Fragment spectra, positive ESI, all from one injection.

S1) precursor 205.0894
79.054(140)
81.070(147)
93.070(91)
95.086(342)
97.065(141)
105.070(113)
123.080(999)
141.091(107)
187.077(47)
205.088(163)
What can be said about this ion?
Best ion formula, uncertain: C9H17O3S+. Estimated probability 0.80. Observed at 1.3 min.
Peak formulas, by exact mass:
- 205.088 = C9H17O3S+ precursor
- 141.091 = C8H13O2+ (loss of CH4OS)
- 123.080 = C8H11O+ (loss of CH6O2S)
- 105.070 = C8H9+
- 97.065 = C6H9O+
- 95.086 = C7H11+
- 93.070 = C7H9+
- 81.070 = C6H9+
- 79.054 = C6H7+

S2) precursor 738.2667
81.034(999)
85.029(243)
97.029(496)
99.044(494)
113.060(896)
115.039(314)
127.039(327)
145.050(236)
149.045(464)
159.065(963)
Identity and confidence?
Ion C27H48NO22+, likely [M+NH4]+ of C27H44O22; structure open. Estimated probability 0.81. Observed at 1.0 min.
Peak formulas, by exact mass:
- 159.065 = C7H11O4+
- 149.045 = C5H9O5+
- 145.050 = C6H9O4+
- 127.039 = C6H7O3+
- 115.039 = C5H7O3+
- 113.060 = C6H9O2+
- 99.044 = C5H7O2+
- 97.029 = C5H5O2+
- 85.029 = C4H5O2+
- 81.034 = C5H5O+

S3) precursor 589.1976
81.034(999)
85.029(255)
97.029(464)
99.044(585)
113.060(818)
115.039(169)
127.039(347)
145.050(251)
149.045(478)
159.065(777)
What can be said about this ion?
Best ion formula, uncertain: C22H37O18+. Estimated probability 0.70. Observed at 1.0 min.
Peak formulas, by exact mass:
- 159.065 = C7H11O4+
- 149.045 = C5H9O5+
- 145.050 = C6H9O4+
- 127.039 = C6H7O3+
- 115.039 = C5H7O3+
- 113.060 = C6H9O2+
- 99.044 = C5H7O2+
- 97.029 = C5H5O2+
- 85.029 = C4H5O2+
- 81.034 = C5H5O+

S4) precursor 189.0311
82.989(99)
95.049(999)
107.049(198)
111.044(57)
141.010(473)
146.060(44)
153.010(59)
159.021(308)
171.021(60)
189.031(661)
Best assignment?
Best formula C7H9O4P as [M+H]+; not identified further. Observed at 1.3 min.
Peak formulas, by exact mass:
- 189.031 = C7H10O4P+ precursor
- 171.021 = C7H8O3P+ (loss of H2O)
- 159.021 = C6H8O3P+ (loss of CH2O)
- 107.049 = C7H7O+ (loss of H3O3P)
- 95.049 = C6H7O+ (loss of CH3O3P)
- 82.989 = H4O3P+

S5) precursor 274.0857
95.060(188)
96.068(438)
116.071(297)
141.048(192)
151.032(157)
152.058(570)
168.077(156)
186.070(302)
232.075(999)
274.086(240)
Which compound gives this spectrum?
Ion C10H16N3O4S+, likely [M+H]+ of C10H15N3O4S; structure open. Class: Carboxylic acids and derivatives. Estimated probability 0.84. Observed at 0.9 min.
Peak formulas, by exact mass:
- 274.086 = C10H16N3O4S+ precursor
- 232.075 = C8H14N3O3S+ (loss of C2H2O)
- 186.070 = C7H12N3OS+ (loss of C3H4O3)
- 168.077 = C7H10N3O2+
- 152.058 = C7H8N2O2+•
- 151.032 = C7H7N2S+
- 141.048 = C6H9N2S+
- 116.071 = C5H10NO2+
- 95.060 = C5H7N2+

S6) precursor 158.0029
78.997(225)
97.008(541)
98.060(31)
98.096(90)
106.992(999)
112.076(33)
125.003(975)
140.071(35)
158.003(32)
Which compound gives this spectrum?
Unknown. Observed at 1.0 min.

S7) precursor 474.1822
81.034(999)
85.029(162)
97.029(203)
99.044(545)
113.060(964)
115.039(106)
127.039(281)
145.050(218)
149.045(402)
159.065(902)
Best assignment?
Ion C17H32NO14+, likely [M+NH4]+ of C17H28O14; structure open. Estimated probability 0.94. Observed at 1.0 min.
Peak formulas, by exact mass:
- 159.065 = C7H11O4+
- 149.045 = C5H9O5+
- 145.050 = C6H9O4+
- 127.039 = C6H7O3+
- 115.039 = C5H7O3+
- 113.060 = C6H9O2+
- 99.044 = C5H7O2+
- 97.029 = C5H5O2+
- 85.029 = C4H5O2+
- 81.034 = C5H5O+

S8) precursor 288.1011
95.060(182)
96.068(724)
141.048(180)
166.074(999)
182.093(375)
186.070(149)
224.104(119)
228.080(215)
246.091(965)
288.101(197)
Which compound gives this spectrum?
Ion C11H18N3O4S+, likely [M+H]+ of C11H17N3O4S; structure open. Class: Carboxylic acids and derivatives. Estimated probability 0.88. Observed at 1.2 min.
Peak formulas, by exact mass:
- 288.101 = C11H18N3O4S+ precursor
- 246.091 = C9H16N3O3S+ (loss of C2H2O)
- 228.080 = C9H14N3O2S+ (loss of C2H4O2)
- 224.104 = C10H14N3O3+ (loss of CH4OS)
- 186.070 = C7H12N3OS+
- 182.093 = C8H12N3O2+
- 166.074 = C8H10N2O2+•
- 141.048 = C6H9N2S+
- 95.060 = C5H7N2+

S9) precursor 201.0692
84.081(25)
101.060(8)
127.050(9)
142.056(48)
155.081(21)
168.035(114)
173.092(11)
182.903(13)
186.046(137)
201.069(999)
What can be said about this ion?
Ion C8H13N2O2S+, likely [M+H]+ of C8H12N2O2S; structure open. Estimated probability 0.85. Observed at 1.0 min.
Peak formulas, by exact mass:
- 201.069 = C8H13N2O2S+ precursor
- 186.046 = C7H10N2O2S+•
- 168.035 = C7H8N2OS+•
- 155.081 = C7H11N2O2+ (loss of CH2S)
- 127.050 = C5H7N2O2+ (loss of C3H6S)
- 101.060 = C5H9O2+
- 84.081 = C5H10N+

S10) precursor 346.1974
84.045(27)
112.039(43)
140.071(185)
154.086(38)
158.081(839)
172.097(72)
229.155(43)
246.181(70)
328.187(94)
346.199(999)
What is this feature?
Ion C15H28N3O6+, likely [M+H]+ of C15H27N3O6; structure open. Class: Carboxylic acids and derivatives. Estimated probability 0.99. Observed at 1.0 min.
Ranked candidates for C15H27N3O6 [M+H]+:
- O=C(O)CCC(=O)NCCCCNCCCNC(=O)CCC(=O)O (in silico) 0.22
- none of these 0.78
Peak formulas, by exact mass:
- 346.199 = C15H28N3O6+ precursor
- 328.187 = C15H26N3O5+ (loss of H2O)
- 246.181 = C11H24N3O3+
- 229.155 = C11H21N2O3+
- 172.097 = C8H14NO3+
- 158.081 = C7H12NO3+
- 154.086 = C8H12NO2+
- 140.071 = C7H10NO2+
- 112.039 = C5H6NO2+

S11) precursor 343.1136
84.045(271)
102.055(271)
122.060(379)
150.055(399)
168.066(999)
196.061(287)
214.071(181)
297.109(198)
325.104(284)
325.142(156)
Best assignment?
Ion C14H19N2O8+, likely [M+H]+ of C14H18N2O8; structure open. Class: Carboxylic acids and derivatives. Estimated probability 0.85. Observed at 1.1 min.
Peak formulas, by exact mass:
- 325.104 = C14H17N2O7+ (loss of H2O)
- 214.071 = C9H12NO5+
- 196.061 = C9H10NO4+
- 168.066 = C8H10NO3+
- 150.055 = C8H8NO2+
- 122.060 = C7H8NO+
- 102.055 = C4H8NO2+
- 84.045 = C4H6NO+

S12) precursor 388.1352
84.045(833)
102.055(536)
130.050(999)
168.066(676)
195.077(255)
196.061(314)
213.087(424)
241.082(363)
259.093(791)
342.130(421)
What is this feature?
Composition C15H22N3O9+; not identified further. Class: Carboxylic acids and derivatives. Estimated probability 0.93. Observed at 0.9 min.
Peak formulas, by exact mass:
- 342.130 = C14H20N3O7+ (loss of CH2O2)
- 259.093 = C10H15N2O6+
- 241.082 = C10H13N2O5+
- 213.087 = C9H13N2O4+
- 196.061 = C9H10NO4+
- 195.077 = C9H11N2O3+
- 168.066 = C8H10NO3+
- 130.050 = C5H8NO3+
- 102.055 = C4H8NO2+
- 84.045 = C4H6NO+

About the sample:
Source given for the study: environmental samples
Mass spectrometer: Q Exactive
Study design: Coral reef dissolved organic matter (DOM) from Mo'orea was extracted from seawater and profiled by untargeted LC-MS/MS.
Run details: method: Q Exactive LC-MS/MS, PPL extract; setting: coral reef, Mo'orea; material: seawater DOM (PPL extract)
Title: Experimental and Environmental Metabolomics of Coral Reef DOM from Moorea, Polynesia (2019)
